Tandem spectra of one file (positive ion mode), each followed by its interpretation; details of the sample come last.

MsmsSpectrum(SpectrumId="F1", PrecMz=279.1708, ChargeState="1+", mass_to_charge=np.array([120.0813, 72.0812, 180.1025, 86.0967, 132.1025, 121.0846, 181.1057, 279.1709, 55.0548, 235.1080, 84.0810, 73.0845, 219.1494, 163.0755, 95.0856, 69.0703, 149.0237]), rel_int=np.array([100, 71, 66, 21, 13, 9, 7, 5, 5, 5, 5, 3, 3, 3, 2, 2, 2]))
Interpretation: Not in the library, but it fragments like Valylphenylalanine (CC(C)C(N)C(=O)NC(Cc1ccccc1)C(=O)O) offset by +14.0157 = +CH2. (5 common, 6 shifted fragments) Likely C15H22N2O3, observed as [M+H]+. Suggests one more CH2 (methylated form or homolog). The scaffold is a hypothesis. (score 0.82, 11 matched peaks). Retention 2.4 min.

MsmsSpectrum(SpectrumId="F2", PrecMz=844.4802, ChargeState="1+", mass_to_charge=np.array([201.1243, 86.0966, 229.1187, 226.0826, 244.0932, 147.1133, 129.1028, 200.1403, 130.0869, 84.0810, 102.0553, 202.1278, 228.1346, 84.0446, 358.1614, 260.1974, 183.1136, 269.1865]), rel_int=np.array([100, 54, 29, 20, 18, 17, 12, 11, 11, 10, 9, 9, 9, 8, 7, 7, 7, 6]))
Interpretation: Ion C37H66N9O13+, likely [M+H]+ of C37H65N9O13; structure open. Confidence 0.94. Retention 2.5 min.

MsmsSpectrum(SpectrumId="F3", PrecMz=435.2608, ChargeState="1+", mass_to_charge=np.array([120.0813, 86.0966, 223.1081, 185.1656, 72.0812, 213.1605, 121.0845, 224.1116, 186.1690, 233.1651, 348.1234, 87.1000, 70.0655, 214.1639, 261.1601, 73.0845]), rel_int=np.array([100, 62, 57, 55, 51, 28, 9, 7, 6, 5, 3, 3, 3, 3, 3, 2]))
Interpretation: Ion C22H35N4O5+, likely [M+H]+ of C22H34N4O5; structure open. Confidence 1.00. Retention 2.5 min.
Chance of each structure for C22H34N4O5 [M+H]+: CC(C)CC(NC(=O)C(N)C(C)C)C(=O)NC(Cc1ccccc1)C(=O)NCC(=O)O (in silico): 0.12 | CCC(C)C(NC(=O)C(N)C(C)C)C(=O)NC(Cc1ccccc1)C(=O)NCC(=O)O (in silico): 0.03 | something else: 0.85

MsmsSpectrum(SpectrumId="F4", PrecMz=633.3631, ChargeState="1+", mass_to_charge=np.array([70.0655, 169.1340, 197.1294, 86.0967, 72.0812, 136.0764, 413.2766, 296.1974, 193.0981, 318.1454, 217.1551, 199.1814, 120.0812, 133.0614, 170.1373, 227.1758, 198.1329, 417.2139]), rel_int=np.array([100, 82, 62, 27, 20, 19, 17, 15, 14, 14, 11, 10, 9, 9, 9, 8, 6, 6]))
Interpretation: Main product ions: 197.1294 C10H17N2O2+, 169.1340 C9H17N2O+, 136.0764 C8H10NO+, 86.0967 C5H12N+, 72.0812 C4H10N+, 70.0655 C4H8N+. Ion C31H49N6O8+, likely [M+H]+ of C31H48N6O8; structure open. Confidence 0.94. Retention 2.5 min.
Chance of each structure for C31H48N6O8 [M+H]+: CC(C)C(NC(=O)C(NC(=O)C(NC(=O)C1CCCN1C(=O)C(Cc1ccc(O)cc1)NC(=O)CN)C(C)C)C(C)C)C(=O)O (in silico): 0.22 | something else: 0.78

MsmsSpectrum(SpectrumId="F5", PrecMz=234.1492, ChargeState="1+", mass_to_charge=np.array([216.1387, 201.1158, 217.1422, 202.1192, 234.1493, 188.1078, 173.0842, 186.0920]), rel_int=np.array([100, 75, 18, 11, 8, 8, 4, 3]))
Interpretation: The ion is C14H20NO2+. Class: Indoles and derivatives. Confidence 1.00. Retention 2.6 min.

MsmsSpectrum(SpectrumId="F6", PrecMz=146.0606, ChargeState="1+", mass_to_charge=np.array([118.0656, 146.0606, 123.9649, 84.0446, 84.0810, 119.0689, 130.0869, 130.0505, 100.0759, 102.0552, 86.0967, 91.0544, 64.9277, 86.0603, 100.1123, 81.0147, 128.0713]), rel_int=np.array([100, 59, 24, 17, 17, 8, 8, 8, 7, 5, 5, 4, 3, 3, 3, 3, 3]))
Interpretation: Fragments: 118.0656 C8H8N+, 91.0544 C7H7+. The ion is C9H8NO+. Confidence 1.00. Retention 2.6 min.

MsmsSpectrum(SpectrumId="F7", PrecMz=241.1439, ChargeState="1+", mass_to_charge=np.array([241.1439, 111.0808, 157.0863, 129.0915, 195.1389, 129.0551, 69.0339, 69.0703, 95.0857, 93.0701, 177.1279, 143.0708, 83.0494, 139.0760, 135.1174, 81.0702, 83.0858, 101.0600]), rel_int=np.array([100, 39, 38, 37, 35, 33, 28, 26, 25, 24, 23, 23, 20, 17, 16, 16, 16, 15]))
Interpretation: Main product ions: 195.1389 C12H19O2+, 157.0863 C8H13O3+, 129.0915 C7H13O2+, 111.0808 C7H11O+. Ion C13H21O4+; neutral C13H20O4, RDBE 4; structure open. Retention 2.6 min.

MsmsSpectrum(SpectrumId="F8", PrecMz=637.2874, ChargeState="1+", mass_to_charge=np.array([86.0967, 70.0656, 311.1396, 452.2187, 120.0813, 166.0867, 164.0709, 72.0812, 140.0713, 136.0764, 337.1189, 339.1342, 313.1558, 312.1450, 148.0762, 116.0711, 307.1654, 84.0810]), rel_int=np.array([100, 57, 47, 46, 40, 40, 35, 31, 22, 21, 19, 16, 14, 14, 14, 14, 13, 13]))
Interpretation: Fragments: 311.1396 C18H19N2O3+, 86.0967 C5H12N+, 70.0656 C4H8N+. Ion C33H41N4O9+, likely [M+H]+ of C33H40N4O9; structure open. Confidence 0.92. Retention 2.6 min.

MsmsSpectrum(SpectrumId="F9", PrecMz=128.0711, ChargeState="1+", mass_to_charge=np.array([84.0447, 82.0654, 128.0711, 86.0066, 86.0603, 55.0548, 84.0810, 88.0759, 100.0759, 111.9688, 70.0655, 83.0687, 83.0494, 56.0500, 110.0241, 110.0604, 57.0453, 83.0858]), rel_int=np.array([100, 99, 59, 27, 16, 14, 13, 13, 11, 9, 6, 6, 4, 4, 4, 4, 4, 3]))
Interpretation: Fragments: 86.0603 C4H8NO+, 84.0447 C4H6NO+, 82.0654 C5H8N+, 55.0548 C4H7+. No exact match. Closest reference: 5-aminopentanoate, NCCCCC(=O)O ([M+H-H2O]+ 100.0757), shifted by +27.9949 (+CO). (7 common, 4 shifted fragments) That gives C6H10NO2+. The formula is firmer than the structure. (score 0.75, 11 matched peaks). Retention 2.6 min.

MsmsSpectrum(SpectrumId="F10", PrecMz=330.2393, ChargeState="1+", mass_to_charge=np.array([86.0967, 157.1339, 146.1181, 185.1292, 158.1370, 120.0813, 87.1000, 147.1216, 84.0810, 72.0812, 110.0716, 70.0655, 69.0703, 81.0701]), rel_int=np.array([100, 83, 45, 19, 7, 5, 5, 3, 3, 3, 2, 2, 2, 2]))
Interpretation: Fragments: 157.1339 C8H17N2O+, 146.1181 C7H16NO2+, 86.0967 C5H12N+. Ion C16H32N3O4+, likely [M+H]+ of C16H31N3O4; structure open. Class: Polypeptides. Confidence 0.97. Retention 2.7 min.

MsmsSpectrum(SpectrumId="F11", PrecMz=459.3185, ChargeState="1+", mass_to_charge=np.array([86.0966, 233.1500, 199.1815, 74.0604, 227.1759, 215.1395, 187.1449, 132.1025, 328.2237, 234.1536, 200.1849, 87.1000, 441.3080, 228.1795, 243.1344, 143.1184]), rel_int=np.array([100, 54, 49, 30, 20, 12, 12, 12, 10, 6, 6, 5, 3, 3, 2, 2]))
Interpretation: Fragment formulas: 233.1500 C10H21N2O4+, 199.1815 C11H23N2O+, 86.0966 C5H12N+, 74.0604 C3H8NO+. Ion C22H43N4O6+, likely [M+H]+ of C22H42N4O6; structure open. Class: Polypeptides. Confidence 1.00. Retention 2.7 min.

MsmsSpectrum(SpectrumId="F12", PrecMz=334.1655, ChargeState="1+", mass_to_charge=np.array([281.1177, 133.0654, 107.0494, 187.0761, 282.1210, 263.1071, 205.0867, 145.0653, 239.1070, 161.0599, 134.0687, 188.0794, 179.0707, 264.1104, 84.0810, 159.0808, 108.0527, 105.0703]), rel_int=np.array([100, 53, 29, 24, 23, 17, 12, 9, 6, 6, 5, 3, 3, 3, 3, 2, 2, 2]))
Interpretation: Fragments: 281.1177 C18H17O3+, 187.0761 C12H11O2+, 133.0654 C9H9O+, 107.0494 C7H7O+. Ion C18H24NO5+, likely [M+NH4]+ of C18H20O5; structure open. Confidence 0.97. Retention 2.7 min.

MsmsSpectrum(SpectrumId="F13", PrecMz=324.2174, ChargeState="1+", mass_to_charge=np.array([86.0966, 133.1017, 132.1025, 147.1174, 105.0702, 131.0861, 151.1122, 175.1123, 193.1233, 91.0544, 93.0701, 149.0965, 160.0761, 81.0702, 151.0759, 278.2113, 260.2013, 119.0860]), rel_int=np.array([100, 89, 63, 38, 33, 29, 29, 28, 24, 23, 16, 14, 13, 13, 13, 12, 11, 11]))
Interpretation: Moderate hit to JA-L-Ile, CCC=CCC1C(=O)CCC1CC(=O)NC(C(=O)O)C(C)CC; C18H29NO4 as [M+H]+. The formula is firmer than the structure. Retention 2.7 min.

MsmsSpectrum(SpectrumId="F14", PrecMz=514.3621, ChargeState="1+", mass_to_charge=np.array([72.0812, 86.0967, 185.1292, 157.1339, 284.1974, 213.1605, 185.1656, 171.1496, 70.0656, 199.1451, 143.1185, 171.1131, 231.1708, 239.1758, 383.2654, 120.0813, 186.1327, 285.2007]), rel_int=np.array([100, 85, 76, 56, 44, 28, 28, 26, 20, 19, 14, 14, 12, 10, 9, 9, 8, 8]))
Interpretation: Ion C25H48N5O6+, likely [M+H]+ of C25H47N5O6; structure open. Confidence 0.97. Retention 2.8 min.

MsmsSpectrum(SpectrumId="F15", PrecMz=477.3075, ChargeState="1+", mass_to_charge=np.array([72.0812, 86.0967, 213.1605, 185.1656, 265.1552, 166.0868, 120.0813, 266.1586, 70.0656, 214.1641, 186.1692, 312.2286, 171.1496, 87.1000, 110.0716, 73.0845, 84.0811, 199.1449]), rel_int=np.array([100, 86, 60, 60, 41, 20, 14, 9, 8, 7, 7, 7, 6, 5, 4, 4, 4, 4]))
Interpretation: Fragments: 86.0967 C5H12N+, 72.0812 C4H10N+. Ion C25H41N4O5+, likely [M+H]+ of C25H40N4O5; structure open. Class: Polypeptides. Confidence 0.98. Retention 2.8 min.
Chance of each structure for C25H40N4O5 [M+H]+: CCC(C)C(N)C(=O)NC(C(=O)NC(C(=O)NC(Cc1ccccc1)C(=O)O)C(C)C)C(C)C (in silico): 0.19 | CC(C)CC(N)C(=O)NC(C(=O)NC(C(=O)NC(Cc1ccccc1)C(=O)O)C(C)C)C(C)C (in silico): 0.03 | something else: 0.78

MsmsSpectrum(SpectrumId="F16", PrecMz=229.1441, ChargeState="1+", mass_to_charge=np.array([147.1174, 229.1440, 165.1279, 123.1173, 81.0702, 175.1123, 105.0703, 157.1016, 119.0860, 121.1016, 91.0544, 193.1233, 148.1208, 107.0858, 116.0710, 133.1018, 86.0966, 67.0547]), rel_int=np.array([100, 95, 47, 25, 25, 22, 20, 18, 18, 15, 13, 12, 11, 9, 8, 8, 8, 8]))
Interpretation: Fragments: 175.1123 C12H15O+, 165.1279 C11H17O+, 147.1174 C11H15+, 123.1173 C9H15+, 105.0703 C8H9+, 81.0702 C6H9+. C12H20O4, [M+H]+: FA 12:2;O2 or an isomer (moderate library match). The places of the oxygens and of any double bond are not determined. Retention 2.8 min.

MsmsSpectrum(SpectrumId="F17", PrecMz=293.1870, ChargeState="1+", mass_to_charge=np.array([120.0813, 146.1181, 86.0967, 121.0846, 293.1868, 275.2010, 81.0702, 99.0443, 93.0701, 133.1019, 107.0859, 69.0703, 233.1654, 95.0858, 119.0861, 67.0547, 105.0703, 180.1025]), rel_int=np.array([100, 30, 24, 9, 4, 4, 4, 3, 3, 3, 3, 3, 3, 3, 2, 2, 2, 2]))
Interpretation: Ion C16H25N2O3+, likely [M+H]+ of C16H24N2O3; structure open. Confidence 0.98. Retention 2.8 min.
Chance of each structure for C16H24N2O3 [M+H]+: COC(=O)C(CC(C)C)NC(=O)C(N)Cc1ccccc1: 0.20 | something else: 0.80

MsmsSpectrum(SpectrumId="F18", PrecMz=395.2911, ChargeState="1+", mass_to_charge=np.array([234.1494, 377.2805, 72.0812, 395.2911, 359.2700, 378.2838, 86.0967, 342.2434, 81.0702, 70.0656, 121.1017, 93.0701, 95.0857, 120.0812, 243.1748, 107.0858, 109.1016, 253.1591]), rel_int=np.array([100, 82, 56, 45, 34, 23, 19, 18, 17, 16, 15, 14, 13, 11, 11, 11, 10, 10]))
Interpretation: Main product ions: 377.2805 C22H37N2O3+, 359.2700 C22H35N2O2+, 342.2434 C22H32NO2+, 234.1494 C14H20NO2+, 86.0967 C5H12N+, 72.0812 C4H10N+. The ion is C22H39N2O4+. Confidence 1.00. Retention 2.8 min.

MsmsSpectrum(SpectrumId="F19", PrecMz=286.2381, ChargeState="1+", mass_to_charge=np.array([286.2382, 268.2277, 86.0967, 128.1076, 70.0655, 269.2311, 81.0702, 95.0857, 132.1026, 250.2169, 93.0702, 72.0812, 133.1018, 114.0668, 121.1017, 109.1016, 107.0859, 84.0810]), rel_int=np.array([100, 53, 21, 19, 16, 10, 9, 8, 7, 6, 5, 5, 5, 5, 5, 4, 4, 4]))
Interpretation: Fragment formulas: 268.2277 C16H30NO2+, 86.0967 C5H12N+. Ion C16H32NO3+, likely [M+H]+ of C16H31NO3; structure open. Confidence 0.82. Retention 2.8 min.
Chance of each structure for C16H31NO3 [M+H]+: CC1NC(CCCCCCCCCC(=O)O)CCC1O (in silico): 0.13 | something else: 0.87

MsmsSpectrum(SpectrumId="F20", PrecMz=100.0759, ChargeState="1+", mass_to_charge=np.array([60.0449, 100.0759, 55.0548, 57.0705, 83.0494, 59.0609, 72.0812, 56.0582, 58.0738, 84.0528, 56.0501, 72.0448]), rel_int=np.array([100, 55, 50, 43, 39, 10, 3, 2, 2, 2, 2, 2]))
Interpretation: The ion is C5H10NO+. Confidence 1.00. Retention 2.8 min.

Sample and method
Source: Mus musculus
Acquired on: Q-Exactive
Study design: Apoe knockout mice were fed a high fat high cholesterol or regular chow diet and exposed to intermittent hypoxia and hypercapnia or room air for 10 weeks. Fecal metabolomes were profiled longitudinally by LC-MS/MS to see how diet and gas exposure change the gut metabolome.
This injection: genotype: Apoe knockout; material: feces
Data set: ApoEKO IHC mousegut
Accession: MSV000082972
